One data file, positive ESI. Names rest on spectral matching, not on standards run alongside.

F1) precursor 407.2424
81.0701 27 C6H9+
95.0855 35 C7H11+
109.1013 45 C8H13+
121.1013 61
123.1171 50 C9H15+
135.1169 52 C10H15+
149.1327 61 C11H17+
161.1325 21 C12H17+
177.1640 21 C13H21+
209.1172 29 C12H17O3+
257.2266 19 C19H29+
261.1484 18 C16H21O3+
297.2213 21 C21H29O+
325.2165 57 C22H29O2+
343.2271 59 C22H31O3+
353.2108 25 C23H29O3+
361.2378 100 C22H33O4+
371.2218 26 C23H31O4+
ID: Likely formula C23H34O6 ([M+H]+, ion C23H35O6+). Eluted at 6.2 min.

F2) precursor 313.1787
95.0854 6 C7H11+
107.0852 5 C8H11+
121.1010 6
131.0854 5
133.1008 8
147.0802 7 C10H11O+
159.1171 5
171.0816 5
173.1331 7 C13H17+
187.1120 100 C13H15O+
199.1111 7 C14H15O+
209.1334 4 C16H17+
213.1286 10 C15H17O+
227.1432 5 C16H19O+
251.1777 6
255.2103 19
256.1199 6
269.1892 36 C19H25O+
ID: The ion is C20H25O3+. Eluted at 6.2 min.

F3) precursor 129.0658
59.0606 3
59.9306 3
60.0449 8 C2H6NO+
69.0338 2
70.0291 4 C3H4NO+
70.0654 3
84.0447 3
84.0808 2
85.0396 14 C3H5N2O+
86.0963 2
86.9413 2
87.0554 100 C3H7N2O+
88.0759 10
118.9677 2
129.0657 3 precursor
ID: The ion is C5H9N2O2+. Eluted at 6.4 min.

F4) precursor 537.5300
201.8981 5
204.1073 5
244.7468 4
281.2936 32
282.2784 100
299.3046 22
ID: No annotation. Eluted at 7.7 min.

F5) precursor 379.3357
57.0705 8 C4H9+
69.0703 6 C5H9+
71.0859 7 C5H11+
73.0288 11
81.0702 51 C6H9+
82.0887 5
97.1014 8 C7H13+
127.0400 5
157.1010 39 C12H13+
159.1168 7
183.1173 9 C14H15+
197.1326 11 C15H17+
199.1486 7 C15H19+
211.1490 8 C16H19+
225.1640 7 C17H21+
239.1798 7 C18H23+
252.1886 6 C19H24+•
379.3356 100 precursor
ID: The ion is C28H43+. Eluted at 6.3 min.

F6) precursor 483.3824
69.0703 11 C5H9+
81.0699 17 C6H9+
93.0697 6 C7H9+
95.0857 28 C7H11+
109.1012 22 C8H13+
121.1012 13
123.1166 22 C9H15+
133.1014 10
135.1167 14 C10H15+
137.1325 19 C10H17+
149.1325 19 C11H17+
161.1324 12 C12H17+
163.1482 22 C12H19+
191.1791 21 C14H23+
193.1952 6 C14H25+
465.3737 100 C32H49O2+
466.3745 14
483.3854 57 precursor
ID: Likely formula C32H50O3 ([M+H]+, ion C32H51O3+). Eluted at 6.0 min.
Structure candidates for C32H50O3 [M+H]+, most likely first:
- C=C(C)C1CCC2(C=CC(=O)O)CCC3(C)C(CCC4C5(C)CCC(O)C(C)(C)C5CCC43C)C12: 0.10
- CCC(=O)C12CCC3(C)C(CCC4C5(C)CCC(O)C(C)(C)C5CCC43C)C1=C(C(C)C)C(=O)C2: 0.04
- not listed: 0.86

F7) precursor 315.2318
109.1013 5 C8H13+
135.1170 4 C10H15+
147.1168 17
151.9408 11
159.1176 5
173.1320 4 C13H17+
185.1332 4 C14H17+
187.1115 32 C13H15O+
199.1486 5 C15H19+
227.1422 3
251.8663 24
255.2106 100 C19H27+
256.1213 3
256.2138 6
269.1899 14 C19H25O+
269.8770 7
283.2059 20 C20H27O+
315.2315 11 precursor
ID: The ion is C21H31O2+. Eluted at 6.4 min.

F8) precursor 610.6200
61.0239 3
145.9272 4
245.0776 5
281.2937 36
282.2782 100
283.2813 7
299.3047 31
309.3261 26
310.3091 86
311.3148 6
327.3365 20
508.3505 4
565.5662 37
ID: Not annotated. Eluted at 7.1 min.

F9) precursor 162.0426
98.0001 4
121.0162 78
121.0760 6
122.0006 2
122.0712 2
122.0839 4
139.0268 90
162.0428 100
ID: Unknown. Eluted at 7.3 min.

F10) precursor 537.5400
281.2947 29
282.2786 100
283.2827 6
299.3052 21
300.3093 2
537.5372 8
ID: Not annotated. Eluted at 6.7 min.

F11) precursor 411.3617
57.0704 3 C4H9+
69.0701 3 C5H9+
71.0857 6 C5H11+
81.0700 15 C6H9+
93.0700 3 C7H9+
95.0856 7 C7H11+
97.0647 6 C6H9O+
107.0855 3 C8H11+
109.1010 4 C8H13+
121.1012 3
135.1167 7 C10H15+
161.0962 3 C11H13O+
163.1121 3 C11H15O+
163.1488 8 C12H19+
175.1117 4 C12H15O+
177.1644 2 C13H21+
275.2731 8 C20H35+
411.3625 100 precursor
ID: The ion is C29H47O+. Eluted at 7.1 min.
Structure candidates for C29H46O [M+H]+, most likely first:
- Stigmasta-4,6-dien-3-one, CCC(CCC(C)C1CCC2C3C=CC4=CC(=O)CCC4(C)C3CCC12C)C(C)C: 0.28
- Stigmasta-3,5-dien-7-one, CCC(CCC(C)C1CCC2C3C(=O)C=C4C=CCCC4(C)C3CCC12C)C(C)C: 0.08
- 2,4-Methylene cholesterol, C=C1CC2(C)C(=CCC3C2CCC2(C)C(C(C)CCCC(C)C)CCC32)C(=C)C1O: 0.03
- not listed: 0.61

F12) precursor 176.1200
87.0440 2
94.0652 2 C6H8N+
133.0759 3 C8H9N2+
134.0711 3 C7H8N3+
135.0915 10 C8H11N2+
136.0752 2
136.0869 3 C7H10N3+
136.0991 4 C8H12N2+•
148.0868 3 C8H10N3+
153.9366 2
158.0714 4
159.0919 2 C10H11N2+
176.1183 100 precursor
ID: The ion is C10H14N3+. Eluted at 7.4 min.

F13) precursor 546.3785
69.0701 17 C5H9+
81.0701 15 C6H9+
93.0704 10 C7H9+
95.0853 14 C7H11+
97.0649 20 C6H9O+
107.0859 9 C8H11+
109.1014 11 C8H13+
111.1173 10 C8H15+
115.0758 9 C6H11O2+
121.1012 16
133.1019 9
135.1167 26 C10H15+
147.1173 17
153.1275 100 C10H17O+
171.1381 98 C10H19O2+
207.1391 9 C13H19O2+
467.3524 66 C31H47O3+
468.3525 12
ID: The ion is C32H52NO6+. Eluted at 5.9 min.

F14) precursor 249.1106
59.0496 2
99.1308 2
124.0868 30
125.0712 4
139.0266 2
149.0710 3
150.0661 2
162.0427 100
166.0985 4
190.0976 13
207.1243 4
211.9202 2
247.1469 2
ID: Not annotated. Eluted at 7.2 min.

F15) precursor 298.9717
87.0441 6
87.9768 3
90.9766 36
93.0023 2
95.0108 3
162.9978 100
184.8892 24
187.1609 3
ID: No annotation. Eluted at 7.7 min.

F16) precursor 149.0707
51.0437 3
67.0294 5 C3H3N2+
68.0498 15 C4H6N+
84.0445 6 C4H6NO+
107.0602 4 C6H7N2+
108.0556 5
123.9642 4
149.0710 100 precursor
ID: The ion is C8H9N2O+. Eluted at 6.8 min.

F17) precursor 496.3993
69.0703 43 C5H9+
71.0858 28 C5H11+
72.0812 23 C4H10N+
81.0701 19 C6H9+
83.0857 20 C6H11+
95.0857 41 C7H11+
97.1013 28 C7H13+
109.1012 34 C8H13+
111.1169 24 C8H15+
121.1012 20
123.1167 35 C9H15+
163.1480 22 C12H19+
361.3109 18 C24H41O2+
432.3846 27 C28H50NO2+
450.3948 37 C28H52NO3+
460.3781 24 C29H50NO3+
478.3895 100 C29H52NO4+
496.4008 31 precursor
ID: Likely formula C29H53NO5 ([M+H]+, ion C29H54NO5+). Eluted at 6.2 min.

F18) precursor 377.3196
55.0549 3
57.0704 30 C4H9+
69.0702 100 C5H9+
81.0699 16 C6H9+
83.0857 28 C6H11+
95.0856 5 C7H11+
109.1015 4 C8H13+
125.1327 4 C9H17+
157.1008 3
183.1180 12
199.1483 3
211.1489 5 C16H19+
237.1652 4
251.1788 14 C19H23+
252.1873 12 C19H24+•
253.1954 14 C19H25+
293.2274 11 C22H29+
377.3210 36 precursor
ID: The ion is C28H41+. Eluted at 6.5 min.

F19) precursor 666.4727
81.0700 10 C6H9+
95.0855 9 C7H11+
107.0856 10 C8H11+
109.1014 13 C8H13+
121.1012 7
123.1164 14 C9H15+
133.1016 12
147.1169 8
155.0859 7 C12H11+
159.1167 10
173.1327 66 C13H17+
211.1483 18 C16H19+
253.1950 100 C19H25+
255.2106 21 C19H27+
271.2045 12 C19H27O+
301.2163 8 C20H29O2+
313.2157 31 C21H29O2+
331.2271 23 C21H31O3+
ID: Likely formula C41H60O6 ([M+NH4]+, ion C41H64NO6+). Eluted at 6.0 min.

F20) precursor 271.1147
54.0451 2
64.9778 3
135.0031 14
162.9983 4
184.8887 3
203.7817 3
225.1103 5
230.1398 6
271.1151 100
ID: No confident match or formula. Eluted at 8.0 min.

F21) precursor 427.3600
57.0704 13 C4H9+
69.0702 33 C5H9+
81.0698 37 C6H9+
83.0858 24 C6H11+
95.0854 46 C7H11+
97.0648 57 C6H9O+
97.1010 23 C7H13+
107.0858 12 C8H11+
109.0648 38 C7H9O+
109.1015 41 C8H13+
123.1169 21 C9H15+
133.1010 30
135.1170 32 C10H15+
149.1325 24 C11H17+
173.0964 27 C12H13O+
191.1073 23 C12H15O2+
409.3498 37
427.3569 100 precursor
ID: Likely formula C29H46O2 ([M+H]+, ion C29H47O2+). Eluted at 6.0 min.
Structure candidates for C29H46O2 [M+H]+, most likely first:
- CCC(C=CC(C)C1CCC2C3CCC4=CC(=O)CCC4(C)C3CCC12C)C(C)CO: 0.07
- C=CC(O)(CCC(C)C1CCC2C3CCC4=CC(=O)CCC4(C)C3CCC12C)C(C)C: 0.04
- not listed: 0.89

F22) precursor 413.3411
69.0702 10 C5H9+
81.0701 9 C6H9+
95.0854 30 C7H11+
97.1013 12 C7H13+
105.0702 48 C8H9+
107.0857 11 C8H11+
109.1011 10 C8H13+
119.0855 29 C9H11+
121.1014 15
133.1012 8
145.1007 8
147.1170 28
159.1173 9
161.1335 11 C12H17+
199.1479 14 C15H19+
245.2258 10 C18H29+
357.2795 26 C24H37O2+
413.3404 100 precursor
ID: The ion is C28H45O2+. Eluted at 6.2 min.
Structure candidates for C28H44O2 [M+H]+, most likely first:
- 1alpha-hydroxyvitamin D2, C=C1C(=CC=C2CCCC3(C)C2CCC3C(C)C=CC(C)C(C)C)CC(O)CC1O: 0.39
- C=C1CCC(OC(C)=O)CC1=CC=C1CCCC2C1CCC2C(C)CCCC(C)C: 0.18
- CC(C)CCCC(C)C1CCC2C3=CC=C4CC(OC=O)CCC4(C)C3CCC21C: 0.09
- C=C1CCC(OC=O)CC1=CC=C1CCCC2(C)C1CCC2C(C)CCCC(C)C: 0.05
- not listed: 0.29

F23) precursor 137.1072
52.9943 1
60.0910 1
66.0085 1
68.0497 1 C4H6N+
69.0451 1 C3H5N2+
80.0494 1 C5H6N+
92.0493 1 C6H6N+
95.0605 4 C5H7N2+
96.0445 1
96.0553 1
96.0808 3 C6H10N+
97.0763 1 C5H9N2+
109.0760 4 C6H9N2+
110.0713 1
111.0552 3
119.0603 1
121.0758 1 C7H9N2+
137.1074 100 precursor
ID: The ion is C8H13N2+. Eluted at 7.1 min.

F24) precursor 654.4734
81.0699 35 C6H9+
95.0856 37 C7H11+
107.0857 27 C8H11+
109.1013 54 C8H13+
121.1012 37
123.1169 34 C9H15+
133.1012 36
135.1169 25 C10H15+
147.1170 29
159.1171 25
173.1324 32 C13H17+
253.1953 29 C19H25+
255.2106 74 C19H27+
271.2054 26 C19H27O+
299.2010 28 C20H27O2+
301.2159 100 C20H29O2+
311.2943 40 C20H39O2+
317.2114 27 C20H29O3+
ID: Likely formula C40H60O6 ([M+NH4]+, ion C40H64NO6+). Eluted at 5.9 min.

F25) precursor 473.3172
57.0704 7 C4H9+
249.0675 27 C13H14O3P+
305.1296 51 C17H22O3P+
306.1334 3
361.1930 100 C21H30O3P+
362.1963 10
417.2557 28 C25H38O3P+
418.2585 3
473.3175 7 precursor
ID: Likely formula C29H45O3P ([M+H]+, ion C29H46O3P+). Eluted at 6.1 min.
Structure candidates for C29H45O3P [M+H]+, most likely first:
- CC(C)(C)c1ccc(OP(C)(=O)Oc2ccc(C(C)(C)C)cc2C(C)(C)C)c(C(C)(C)C)c1: 0.25
- bis(2,4-ditert-butylphenyl) methyl phosphite, COP(Oc1ccc(C(C)(C)C)cc1C(C)(C)C)Oc1ccc(C(C)(C)C)cc1C(C)(C)C: 0.14
- Cc1cc(C(C)(C)C)c(OP(O)Oc2ccc(C(C)(C)C)cc2C(C)(C)C)c(C(C)(C)C)c1: 0.11
- not listed: 0.50

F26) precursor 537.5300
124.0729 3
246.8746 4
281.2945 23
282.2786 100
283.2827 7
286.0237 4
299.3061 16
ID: Unassigned. Eluted at 7.4 min.

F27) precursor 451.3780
57.0704 26 C4H9+
69.0701 20 C5H9+
71.0857 27 C5H11+
81.0701 51 C6H9+
83.0857 20 C6H11+
85.1013 19 C6H13+
89.0598 28
93.0699 22 C7H9+
95.0856 35 C7H11+
107.0855 21 C8H11+
109.1012 32 C8H13+
123.1167 23 C9H15+
125.0598 18 C7H9O2+
133.1012 30
135.1165 24 C10H15+
143.0705 100 C7H11O3+
147.1168 25
433.3660 43 C28H49O3+
ID: Ion formula probably C28H51O4+. This ion alone may not settle the call. Eluted at 5.9 min.

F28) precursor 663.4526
57.0703 18
327.0776 24 C18H16O4P+
383.1405 38 C22H24O4P+
384.1452 2
439.2034 64 C26H32O4P+
440.2057 9
495.2658 100 C30H40O4P+
496.2704 13
551.3284 44 C34H48O4P+
552.3344 4
607.3918 25 C38H56O4P+
608.3935 5
663.4567 6 precursor
ID: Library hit: Tris(2,4-di-tert-butylphenyl)phosphate; C42H63O4P; [M+H]+; CC(C)(C)c1ccc(OP(=O)(Oc2ccc(C(C)(C)C)cc2C(C)(C)C)Oc2ccc(C(C)(C)C)cc2C(C)(C)C)c(C(C)(C)C)c1. Eluted at 7.5 min.

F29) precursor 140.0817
56.0500 20 C3H6N+
58.0292 2 C2H4NO+
58.0655 2 C3H8N+
59.0609 2 C2H7N2+
82.0652 3 C5H8N+
84.0447 1 C4H6NO+
98.0596 2 C5H8NO+
98.0712 2 C4H8N3+
98.0965 5
99.0554 21 C4H7N2O+
99.0805 3
99.0915 9
111.0920 2
112.0505 2 C4H6N3O+
112.0764 2
116.9720 17
122.0713 3 C6H8N3+
140.0818 100 precursor
ID: The ion is C6H10N3O+. Eluted at 6.1 min.

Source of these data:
Source given for the study: environmental samples
Instrument: Q Exactive
Preparation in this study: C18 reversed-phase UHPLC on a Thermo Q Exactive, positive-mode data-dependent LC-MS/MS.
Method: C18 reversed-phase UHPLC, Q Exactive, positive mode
Study: EMP 500 Metabolomics
Tags: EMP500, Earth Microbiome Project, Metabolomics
